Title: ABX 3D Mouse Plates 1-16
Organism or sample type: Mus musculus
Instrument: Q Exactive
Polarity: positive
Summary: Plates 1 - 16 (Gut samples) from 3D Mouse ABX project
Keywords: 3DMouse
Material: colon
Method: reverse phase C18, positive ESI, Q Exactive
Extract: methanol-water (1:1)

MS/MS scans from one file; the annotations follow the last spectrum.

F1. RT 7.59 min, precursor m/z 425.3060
[69.070:6.04] <C5H9+>,[95.085:12.44] <C7H11+>,[109.101:27.91] <C8H13+>,[114.058:6.14],[120.051:6.24],[121.102:9.44] <C9H13+>,[123.117:6.87] <C9H15+>,[151.075:100.00] <C9H11O2+>,[165.091:6.49] <C10H13O2+>,[165.903:5.65],[177.092:7.23] <C11H13O2+>,[191.107:31.47] <C12H15O2+>,[275.236:7.22] <C19H31O+>,[286.017:7.24],[425.304:12.88] <precursor>
F2. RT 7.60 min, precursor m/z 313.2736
[57.034:10.25] <C3H5O+>,[57.070:41.09] <C4H9+>,[62.060:29.20],[67.055:8.91] <C5H7+>,[69.070:4.78] <C5H9+>,[71.086:35.45] <C5H11+>,[81.070:10.31] <C6H9+>,[83.086:8.36] <C6H11+>,[85.101:35.40] <C6H13+>,[89.060:4.07],[95.086:24.43] <C7H11+>,[97.102:4.92] <C7H13+>,[109.101:7.03] <C8H13+>,[118.070:4.31],[176.086:4.57],[257.248:4.74] <C16H33O2+ (loss of C3H4O)>,[308.900:7.60],[311.069:4.60],[313.274:100.00] <precursor>
F3. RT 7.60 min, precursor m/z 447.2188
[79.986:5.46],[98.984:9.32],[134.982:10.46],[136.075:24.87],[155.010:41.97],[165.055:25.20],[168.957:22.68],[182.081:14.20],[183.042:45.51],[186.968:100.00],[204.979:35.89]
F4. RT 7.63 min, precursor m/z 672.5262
[59.018:1.82],[59.050:2.60],[87.044:4.42] <C4H7O2+>,[89.060:100.00] <C4H9O2+>,[133.086:65.19] <C6H13O3+>,[177.112:20.37] <C8H17O4+>,[459.280:9.77] <C20H43O11+>,[577.045:2.18]
F5. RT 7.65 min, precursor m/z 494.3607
[55.055:1.77],[57.070:3.59],[62.982:10.52],[83.086:3.20],[84.081:13.20] <C5H10N+>,[98.984:3.30],[104.107:2.22],[155.011:11.36] <C3H8O5P+>,[156.964:8.40],[184.072:2.45],[322.347:100.00] <C22H44N+>,[323.350:10.44],[340.358:43.14] <C22H46NO+>,[341.307:2.61],[341.363:2.25],[358.807:1.99],[411.423:2.38],[420.328:4.11],[421.209:21.70],[453.236:35.06],[454.236:3.48],[476.291:2.28],[476.349:18.73] <C25H51NO5P+ (loss of H2O)>,[494.364:21.13] <precursor>
F6. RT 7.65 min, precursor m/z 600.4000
[60.081:1.53],[86.096:16.04] <C5H12N+>,[104.107:100.00] <C5H14NO+>,[146.982:15.71] <C2H5NaO4P+>,[264.810:1.73],[376.711:1.79],[400.081:1.50],[541.326:18.95] <C27H51NaO7P+ (loss of C3H9N)>,[600.403:2.08] <precursor>
F7. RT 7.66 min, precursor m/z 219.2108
[55.055:3.67] <C4H7+>,[57.070:4.59] <C4H9+>,[67.055:20.53] <C5H7+>,[69.070:15.08] <C5H9+>,[79.054:19.24] <C6H7+>,[81.070:32.62] <C6H9+>,[83.086:9.77] <C6H11+>,[93.070:36.45] <C7H9+>,[95.086:31.42] <C7H11+>,[97.101:2.32] <C7H13+>,[107.086:40.43] <C8H11+>,[109.101:24.18] <C8H13+>,[121.101:54.69] <C9H13+ (loss of C7H14)>,[123.117:13.46] <C9H15+ (loss of C7H12)>,[135.117:54.00] <C10H15+ (loss of C6H12)>,[137.133:5.10] <C10H17+ (loss of C6H10)>,[149.133:40.09] <C11H17+ (loss of C5H10)>,[155.934:15.67],[163.148:30.98] <C12H19+ (loss of C4H8)>,[172.953:9.89],[177.164:5.63] <C13H21+ (loss of C3H6)>,[219.211:100.00] <precursor>
F8. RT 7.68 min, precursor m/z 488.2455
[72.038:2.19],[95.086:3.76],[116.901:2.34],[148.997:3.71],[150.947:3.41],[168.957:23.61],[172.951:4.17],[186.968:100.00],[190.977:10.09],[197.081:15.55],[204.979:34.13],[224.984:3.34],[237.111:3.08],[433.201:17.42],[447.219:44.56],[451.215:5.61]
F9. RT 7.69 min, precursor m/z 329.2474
[67.055:11.16] <C5H7+>,[79.054:7.95] <C6H7+>,[81.070:17.54] <C6H9+>,[91.054:10.50] <C7H7+>,[93.070:17.25] <C7H9+>,[95.086:15.55] <C7H11+>,[105.070:11.63] <C8H9+>,[107.086:13.96] <C8H11+>,[109.101:11.69] <C8H13+>,[117.070:9.97] <C9H9+>,[119.086:14.88] <C9H11+>,[121.101:16.67] <C9H13+>,[131.086:14.42] <C10H11+>,[133.101:16.96] <C10H13+>,[135.117:12.65] <C10H15+>,[145.101:12.84] <C11H13+>,[147.117:13.82] <C11H15+>,[149.133:8.83] <C11H17+>,[159.117:12.05] <C12H15+>,[161.133:14.79] <C12H17+>,[163.148:8.76] <C12H19+>,[173.133:11.57] <C13H17+>,[175.148:13.71] <C13H19+>,[187.148:9.36] <C14H19+>,[201.164:9.22] <C15H21+>,[215.180:9.56] <C16H23+>,[311.237:8.05] <C22H31O+ (loss of H2O)>,[329.247:100.00] <precursor>
F10. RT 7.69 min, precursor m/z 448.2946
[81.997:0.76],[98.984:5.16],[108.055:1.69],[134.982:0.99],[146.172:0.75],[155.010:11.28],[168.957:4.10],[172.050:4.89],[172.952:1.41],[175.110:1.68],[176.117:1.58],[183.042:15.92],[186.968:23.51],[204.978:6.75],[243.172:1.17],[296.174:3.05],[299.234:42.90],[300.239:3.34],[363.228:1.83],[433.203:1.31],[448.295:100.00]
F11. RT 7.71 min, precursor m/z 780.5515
[66.049:6.23],[81.070:9.83] <C6H9+>,[86.097:56.79] <C5H12N+>,[146.982:100.00] <C2H5NaO4P+>,[184.074:13.71],[275.222:6.90] <C15H31O4+>,[280.205:6.81],[509.995:7.60],[597.487:27.71]
F12. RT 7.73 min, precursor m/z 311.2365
[67.054:3.15] <C5H7+>,[71.086:4.01] <C5H11+>,[81.070:9.77] <C6H9+>,[83.085:2.70] <C6H11+>,[95.086:3.17] <C7H11+>,[121.101:3.85] <C9H13+>,[129.070:2.44] <C10H9+>,[131.086:3.28] <C10H11+>,[133.100:3.46] <C10H13+>,[157.100:2.51] <C12H13+>,[159.117:2.29] <C12H15+>,[161.131:2.56],[169.101:3.88] <C13H13+>,[171.117:7.93] <C13H15+>,[173.132:2.24],[181.101:2.56] <C14H13+>,[185.132:3.15] <C14H17+>,[189.006:8.31],[195.117:3.29] <C15H15+>,[199.147:3.18],[209.132:4.66] <C16H17+>,[211.148:3.91] <C16H19+>,[213.163:3.26],[227.179:2.42] <C17H23+ (loss of C5H8O)>,[237.163:2.81] <C18H21+ (loss of C4H10O)>,[267.210:9.19] <C20H27+ (loss of C2H4O)>,[293.227:36.84] <C22H29+ (loss of H2O)>,[311.236:100.00] <precursor>
F13. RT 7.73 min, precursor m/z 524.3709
[57.070:1.17],[60.081:6.32] <C3H10N+>,[77.897:1.32],[86.097:18.19] <C5H12N+>,[89.060:3.08],[104.107:82.91] <C5H14NO+>,[125.000:6.04] <C2H6O4P+>,[133.086:2.10],[165.969:1.43],[168.063:1.59],[175.862:1.27],[184.074:100.00] <C5H15NO4P+>,[185.078:2.25],[197.146:1.29],[243.119:1.51],[395.231:1.55],[506.358:4.73],[524.374:10.70] <precursor>
F14. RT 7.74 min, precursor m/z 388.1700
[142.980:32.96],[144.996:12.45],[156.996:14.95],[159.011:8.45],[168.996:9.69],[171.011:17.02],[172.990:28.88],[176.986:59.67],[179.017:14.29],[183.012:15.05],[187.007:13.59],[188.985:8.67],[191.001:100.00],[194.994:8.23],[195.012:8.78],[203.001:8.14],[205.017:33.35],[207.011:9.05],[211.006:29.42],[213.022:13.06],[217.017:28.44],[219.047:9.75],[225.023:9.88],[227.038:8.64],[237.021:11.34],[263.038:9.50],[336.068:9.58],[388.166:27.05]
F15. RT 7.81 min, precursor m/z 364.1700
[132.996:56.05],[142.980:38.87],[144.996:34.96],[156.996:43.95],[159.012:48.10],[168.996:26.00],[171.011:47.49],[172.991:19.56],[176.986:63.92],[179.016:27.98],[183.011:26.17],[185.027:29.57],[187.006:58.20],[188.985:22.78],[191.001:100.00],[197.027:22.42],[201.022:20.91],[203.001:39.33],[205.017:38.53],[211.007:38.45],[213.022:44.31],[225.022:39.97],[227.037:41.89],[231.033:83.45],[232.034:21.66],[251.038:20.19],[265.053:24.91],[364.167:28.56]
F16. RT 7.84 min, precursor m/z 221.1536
[55.055:4.58] <C4H7+>,[57.070:5.04] <C4H9+>,[67.055:21.15] <C5H7+>,[69.070:4.64] <C5H9+>,[81.070:36.40] <C6H9+>,[83.086:5.10] <C6H11+>,[93.070:19.96] <C7H9+>,[95.086:40.28] <C7H11+>,[97.101:4.58] <C7H13+>,[105.070:4.77] <C8H9+>,[107.086:7.14] <C8H11+>,[109.101:28.39] <C8H13+>,[119.086:15.34] <C9H11+>,[121.101:17.66] <C9H13+>,[123.117:15.43] <C9H15+ (loss of C5H6O2)>,[133.101:5.00] <C10H13+ (loss of C4H8O2)>,[153.981:12.59],[161.133:40.48] <C12H17+ (loss of C2H4O2)>,[175.148:8.28] <C13H19+ (loss of CH2O2)>,[185.132:14.20] <C14H17+ (loss of 2 H2O)>,[198.978:5.40],[203.143:27.54] <C14H19O+ (loss of H2O)>,[203.180:4.24],[221.154:100.00] <precursor>
F17. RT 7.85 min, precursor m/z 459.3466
[55.055:2.46],[69.070:7.85] <C5H9+>,[81.070:6.34] <C6H9+>,[83.086:7.44] <C6H11+>,[95.085:9.22] <C7H11+>,[97.101:2.59],[107.085:3.09],[109.101:5.84] <C8H13+>,[123.117:2.34],[134.982:9.80],[149.096:9.36] <C10H13O+>,[163.112:7.09] <C11H15O+>,[165.091:100.00] <C10H13O2+>,[166.095:2.98],[169.026:2.27],[175.112:5.10] <C12H15O+>,[177.091:9.72] <C11H13O2+>,[191.106:6.42] <C12H15O2+>,[199.113:5.83] <C14H15O+>,[203.107:5.64] <C13H15O2+>,[205.122:11.54] <C13H17O2+>,[331.168:4.73],[365.303:14.48],[413.344:4.23] <C28H45O2+ (loss of CH2O2)>,[419.121:20.75],[427.261:2.24],[441.336:11.87] <C29H45O3+ (loss of H2O)>,[459.352:2.61] <precursor>
F18. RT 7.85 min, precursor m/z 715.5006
[59.050:3.17],[71.062:1.85],[86.097:100.00] <C5H12N+>,[95.085:2.04],[116.071:24.28] <C5H10NO2+>,[120.081:29.88] <C8H10N+>,[263.140:15.08] <C14H19N2O3+>,[292.031:2.16],[322.275:4.02] <C20H36NO2+>,[345.154:2.80],[365.785:2.18],[377.142:8.72],[435.360:17.21] <C26H47N2O3+>
F19. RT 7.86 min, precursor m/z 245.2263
[57.070:6.92] <C4H9+>,[67.055:11.54] <C5H7+>,[69.070:7.51] <C5H9+>,[71.086:3.49] <C5H11+>,[79.055:6.57] <C6H7+>,[81.070:18.80] <C6H9+>,[83.086:4.17] <C6H11+>,[91.054:14.23] <C7H7+>,[93.070:14.17] <C7H9+>,[95.086:22.86] <C7H11+>,[105.070:17.13] <C8H9+>,[107.086:12.06] <C8H11+>,[109.101:12.38] <C8H13+>,[119.086:22.91] <C9H11+>,[121.101:19.75] <C9H13+>,[123.117:7.45] <C9H15+>,[133.101:34.13] <C10H13+>,[135.117:13.10] <C10H15+>,[137.133:4.85] <C10H17+>,[147.117:29.44] <C11H15+ (loss of C7H14)>,[149.133:14.48] <C11H17+ (loss of C7H12)>,[161.133:27.05] <C12H17+ (loss of C6H12)>,[163.148:13.61] <C12H19+ (loss of C6H10)>,[175.148:22.17] <C13H19+ (loss of C5H10)>,[177.164:3.20] <C13H21+ (loss of C5H8)>,[189.164:12.78] <C14H21+ (loss of C4H8)>,[203.180:5.98] <C15H23+ (loss of C3H6)>,[245.226:100.00] <precursor>
F20. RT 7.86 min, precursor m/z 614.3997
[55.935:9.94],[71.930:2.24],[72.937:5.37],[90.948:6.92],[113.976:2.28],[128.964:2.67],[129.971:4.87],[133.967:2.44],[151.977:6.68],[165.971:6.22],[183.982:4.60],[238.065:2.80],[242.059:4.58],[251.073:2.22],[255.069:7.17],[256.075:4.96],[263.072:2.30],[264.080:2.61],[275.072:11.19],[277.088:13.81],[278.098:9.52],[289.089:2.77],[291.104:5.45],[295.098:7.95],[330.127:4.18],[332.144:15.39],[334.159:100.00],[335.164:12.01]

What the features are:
F1 (425.3060): Ion formula C28H41O3+; adduct and structure open. Estimated probability 0.98.
F2 (313.2736): Ion formula C19H37O3+; adduct and structure open. Likely class: Glycerolipids. May be an in-source fragment. Estimated probability 1.00.
F3 (447.2188): Unknown.
F4 (672.5262): Ion C34H74NO11+, likely [M+NH4]+ of C34H70O11; structure open. Likely class: Organooxygen compounds. Estimated probability 0.92.
Candidates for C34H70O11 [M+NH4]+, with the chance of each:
- CCCCCCCCCCCCCCOCCOCCOCCOCCOCCOCCOCCOCCOCCOCCO 0.28
- CCCCCCCCCCCCC(C)OCCOCCOCCOCCOCCOCCOCCOCCOCCOCCO (in silico) 0.05
- none of these 0.67
F5 (494.3607): Lipid LPE O-20:1 (C25H52NO6P, [M+H]+); chains and positions are not fixed.
F6 (600.4000): Ion C30H60NNaO7P+, likely [M+Na]+ of C30H60NO7P; structure open. Likely class: Glycerophospholipids. Estimated probability 0.98.
F7 (219.2108): Ion formula C16H27+; adduct and structure open. Estimated probability 1.00.
F8 (488.2455): Unknown.
F9 (329.2474): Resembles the [M+H-H2O]+ spectrum of FA 20:4;O (m/z 303.2319); the precursor differs by +C2H2. That gives C22H33O2+. Likely change: C2H2 more (two carbons and a double bond). The formula is firmer than the structure.
F10 (448.2946): No confident match or formula.
F11 (780.5515): Ion C42H80NNaO8P+, likely [M+Na]+ of C42H80NO8P; structure open. Likely class: Glycerophospholipids. Estimated probability 0.95.
F12 (311.2365): Tentative composition C22H31O+. Estimated probability 0.69.
F13 (524.3709): Fragments are those of a lysophosphatidylcholine. Mass fits LPC 18:0, C26H54NO7P, as [M+H]+.
F14 (388.1700): No annotation.
F15 (364.1700): No annotation.
F16 (221.1536): Ion formula C14H21O2+; adduct and structure open. Estimated probability 1.00.
F17 (459.3466): Ion formula C29H47O4+; adduct and structure open. Likely class: Prenol lipids.
F18 (715.5006): Ion C40H67N4O7+, likely [M+H]+ of C40H66N4O7; structure open. Likely class: Polypeptides.
F19 (245.2263): Ion formula C18H29+; adduct and structure open. Estimated probability 1.00.
F20 (614.3997): Unknown.
